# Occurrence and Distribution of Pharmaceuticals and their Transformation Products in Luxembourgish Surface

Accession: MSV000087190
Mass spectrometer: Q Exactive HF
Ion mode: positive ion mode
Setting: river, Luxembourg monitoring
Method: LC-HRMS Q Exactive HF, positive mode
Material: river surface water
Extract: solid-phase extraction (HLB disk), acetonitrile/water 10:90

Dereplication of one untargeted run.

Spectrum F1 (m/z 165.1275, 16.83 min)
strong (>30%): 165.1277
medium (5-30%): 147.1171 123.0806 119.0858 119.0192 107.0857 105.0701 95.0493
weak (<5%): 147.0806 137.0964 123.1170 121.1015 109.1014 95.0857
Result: Composition C11H17O+; not identified further.
Peak assignments: 165.1277 = C11H17O+ (precursor) | 147.1171 = C11H15+ | 137.0964 = C9H13O+ | 123.1170 = C9H15+ | 123.0806 = C8H11O+ | 121.1015 = C9H13+ | 119.0858 = C9H11+ | 109.1014 = C8H13+ | 107.0857 = C8H11+ | 105.0701 = C8H9+ | 95.0857 = C7H11+ | 95.0493 = C6H7O+

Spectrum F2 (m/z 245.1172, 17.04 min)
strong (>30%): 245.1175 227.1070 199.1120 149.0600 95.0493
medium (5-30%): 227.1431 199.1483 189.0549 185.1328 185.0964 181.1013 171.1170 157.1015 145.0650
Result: Composition C15H17O3+; not identified further.
Peak assignments: 245.1175 = C15H17O3+ (precursor) | 227.1070 = C15H15O2+ | 199.1120 = C14H15O+ | 189.0549 = C11H9O3+ | 185.0964 = C13H13O+ | 181.1013 = C14H13+ | 171.1170 = C13H15+ | 157.1015 = C12H13+ | 149.0600 = C9H9O2+ | 145.0650 = C10H9O+ | 95.0493 = C6H7O+

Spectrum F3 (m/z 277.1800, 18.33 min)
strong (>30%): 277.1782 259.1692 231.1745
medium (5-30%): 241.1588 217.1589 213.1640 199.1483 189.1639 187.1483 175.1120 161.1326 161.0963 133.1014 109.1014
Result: Level 3: related to the [M+H]+ ion of parthenolide, C=C1C(=O)OC2C1CCC(C)=CCCC1(C)OC21, with +C2H4 (+28.0313 Da). So [M+H]+ of C17H24O3. The scaffold is a hypothesis.
Peak assignments: 277.1782 = C17H25O3+ (precursor) | 259.1692 = C17H23O2+ | 241.1588 = C17H21O+ | 231.1745 = C16H23O+ | 217.1589 = C15H21O+ | 213.1640 = C16H21+ | 199.1483 = C15H19+ | 189.1639 = C14H21+ | 187.1483 = C14H19+ | 175.1120 = C12H15O+ | 161.1326 = C12H17+ | 161.0963 = C11H13O+ | 133.1014 = C10H13+ | 109.1014 = C8H13+

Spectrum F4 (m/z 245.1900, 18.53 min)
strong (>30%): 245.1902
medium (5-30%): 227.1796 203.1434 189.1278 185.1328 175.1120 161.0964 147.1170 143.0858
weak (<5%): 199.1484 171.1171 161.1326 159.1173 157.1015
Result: Composition C17H25O+; not identified further.
Peak assignments: 245.1902 = C17H25O+ (precursor) | 227.1796 = C17H23+ | 203.1434 = C14H19O+ | 199.1484 = C15H19+ | 189.1278 = C13H17O+ | 185.1328 = C14H17+ | 175.1120 = C12H15O+ | 171.1171 = C13H15+ | 161.1326 = C12H17+ | 161.0964 = C11H13O+ | 159.1173 = C12H15+ | 157.1015 = C12H13+ | 147.1170 = C11H15+ | 143.0858 = C11H11+

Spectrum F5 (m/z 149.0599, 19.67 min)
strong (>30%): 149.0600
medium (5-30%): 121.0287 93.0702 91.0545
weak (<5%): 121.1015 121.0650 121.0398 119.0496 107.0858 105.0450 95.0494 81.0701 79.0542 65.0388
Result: Composition C9H9O2+; not identified further.
Peak assignments: 149.0600 = C9H9O2+ (precursor) | 121.0650 = C8H9O+ | 121.0287 = C7H5O2+ | 119.0496 = C8H7O+ | 95.0494 = C6H7O+ | 93.0702 = C7H9+ | 91.0545 = C7H7+ | 79.0542 = C6H7+ | 65.0388 = C5H5+
